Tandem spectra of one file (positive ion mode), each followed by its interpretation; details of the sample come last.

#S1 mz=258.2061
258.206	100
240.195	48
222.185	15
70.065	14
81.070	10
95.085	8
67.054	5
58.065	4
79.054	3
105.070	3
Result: Ion C14H28NO3+, likely [M+H]+ of C14H27NO3; structure open. It comes off at 246 s.
Peak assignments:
258.206 C14H28NO3+ precursor
240.195 C14H26NO2+ loss of H2O
222.185 C14H24NO+ loss of 2 H2O
105.070 C8H9+ loss of C6H19NO3
95.085 C7H11+ loss of C7H17NO3
81.070 C6H9+ loss of C8H19NO3
79.054 C6H7+ loss of C8H21NO3
70.065 C4H8N+ loss of C10H20O3
67.054 C5H7+ loss of C9H21NO3
58.065 C3H8N+
Chance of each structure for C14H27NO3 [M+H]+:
CC1NC(CCCCCCCC(=O)O)CCC1O 0.46
none of these 0.54

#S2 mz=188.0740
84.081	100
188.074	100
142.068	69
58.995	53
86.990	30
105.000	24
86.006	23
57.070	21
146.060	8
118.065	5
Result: Ion C8H14NO2S+, likely [M+H]+ of C8H13NO2S; structure open. Likely class: Carboxylic acids and derivatives. It comes off at 247 s.
Peak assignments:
188.074 C8H14NO2S+ precursor
142.068 C7H12NS+ loss of CH2O2
118.065 C8H8N+ loss of H6O2S
105.000 C3H5O2S+ loss of C5H9N
86.990 C3H3OS+ loss of C5H11NO
86.006 C3H4NS+ loss of C5H10O2
84.081 C5H10N+ loss of C3H4O2S
58.995 C2H3S+ loss of C6H11NO2
57.070 C4H9+ loss of C4H5NO2S
Chance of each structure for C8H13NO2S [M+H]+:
2-butan-2-yl-4,5-dihydro-1,3-thiazole-4-carboxylic acid, CCC(C)C1=NC(C(=O)O)CS1 0.34
CCCCC1=NC(C(=O)O)CS1 (in silico) 0.11
none of these 0.55

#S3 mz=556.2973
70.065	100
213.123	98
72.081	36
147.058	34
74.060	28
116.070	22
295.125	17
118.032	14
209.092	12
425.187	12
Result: Ion C25H42N5O9+, likely [M+H]+ of C25H41N5O9; structure open. It comes off at 247 s.
Peak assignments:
295.125 C9H19N4O7+
213.123 C10H17N2O3+
209.092 C10H13N2O3+
116.070 C5H10NO2+
74.060 C3H8NO+
72.081 C4H10N+
70.065 C4H8N+
Chance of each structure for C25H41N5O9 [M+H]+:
CC(=O)NC(C(=O)NC(C(=O)NC(C(=O)N1CCCC1C(=O)N1CCCC1C(=O)O)C(C)C)C(C)O)C(C)O (in silico) 0.14
none of these 0.86

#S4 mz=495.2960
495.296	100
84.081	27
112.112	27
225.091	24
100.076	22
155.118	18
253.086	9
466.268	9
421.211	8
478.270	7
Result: Ion C28H39N4O4+, likely [M+H]+ of C28H38N4O4; structure open. It comes off at 248 s.
Peak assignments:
495.296 C28H39N4O4+ precursor
478.270 C28H36N3O4+ loss of NH3
466.268 C27H36N3O4+ loss of CH3N
421.211 C25H29N2O4+ loss of C3H10N2
253.086 C16H13O3+
225.091 C15H13O2+
155.118 C8H15N2O+
112.112 C7H14N+
100.076 C5H10NO+
84.081 C5H10N+
Chance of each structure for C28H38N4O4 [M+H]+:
O=C1CC2NCCCNCCCCN(CCCN1)C(=O)CCc1ccc(O)c(c1)Oc1ccc2cc1 (in silico) 0.17
O=C1CC2NCCCNCCCCN(CCCN1)C(=O)C(Cc1ccc(O)cc1)c1cc2ccc1O (in silico) 0.03
none of these 0.80

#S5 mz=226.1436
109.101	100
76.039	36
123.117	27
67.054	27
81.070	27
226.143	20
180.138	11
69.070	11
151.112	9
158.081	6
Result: Composition C12H20NO3+; not identified further. Likely class: Carboxylic acids and derivatives. It comes off at 248 s.
Peak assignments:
226.143 C12H20NO3+ precursor
180.138 C11H18NO+ loss of CH2O2
158.081 C7H12NO3+ loss of C5H8
151.112 C10H15O+ loss of C2H5NO2
123.117 C9H15+ loss of C3H5NO3
109.101 C8H13+ loss of C4H7NO3
81.070 C6H9+ loss of C6H11NO3
76.039 C2H6NO2+ loss of C10H14O
69.070 C5H9+ loss of C7H11NO3
67.054 C5H7+ loss of C7H13NO3

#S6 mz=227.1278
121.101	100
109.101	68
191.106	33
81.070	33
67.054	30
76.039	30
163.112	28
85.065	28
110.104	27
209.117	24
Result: Composition C12H19O4+; not identified further. It comes off at 248 s.
Peak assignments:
209.117 C12H17O3+ loss of H2O
191.106 C12H15O2+ loss of 2 H2O
163.112 C11H15O+ loss of CH2O2 + H2O
121.101 C9H13+ loss of C3H6O4
109.101 C8H13+ loss of C4H6O4
85.065 C5H9O+ loss of C7H10O3
81.070 C6H9+ loss of C6H10O4
67.054 C5H7+ loss of C7H12O4

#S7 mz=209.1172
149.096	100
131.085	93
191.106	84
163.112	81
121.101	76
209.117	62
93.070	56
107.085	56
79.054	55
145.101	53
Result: Composition C12H17O3+; not identified further. It comes off at 248 s.
Peak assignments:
209.117 C12H17O3+ precursor
191.106 C12H15O2+ loss of H2O
163.112 C11H15O+ loss of CH2O2
149.096 C10H13O+ loss of C2H4O2
145.101 C11H13+ loss of CH2O2 + H2O
131.085 C10H11+ loss of C2H6O3
121.101 C9H13+ loss of C3H4O3
107.085 C8H11+ loss of C4H6O3
93.070 C7H9+ loss of C5H8O3
79.054 C6H7+ loss of C6H10O3

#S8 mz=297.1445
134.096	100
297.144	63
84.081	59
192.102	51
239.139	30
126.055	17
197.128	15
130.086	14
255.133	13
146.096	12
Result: Ion C14H21N2O5+, likely [M+H]+ of C14H20N2O5; structure open. It comes off at 249 s.
Peak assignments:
297.144 C14H21N2O5+ precursor
255.133 C12H19N2O4+ loss of C2H2O
239.139 C12H19N2O3+ loss of C2H2O2
197.128 C10H17N2O2+ loss of C4H4O3
192.102 C11H14NO2+ loss of C3H7NO3
146.096 C10H12N+ loss of C4H9NO5
134.096 C9H12N+ loss of C5H9NO5
130.086 C6H12NO2+ loss of C8H9NO3
126.055 C6H8NO2+ loss of C8H13NO3
84.081 C5H10N+

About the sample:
Organism or sample type: Mus musculus
Acquired on: Q Exactive
This injection: material: feces; extract: 70% methanol; genotype: wild type
Project: BAAT knockout mouse metabolome
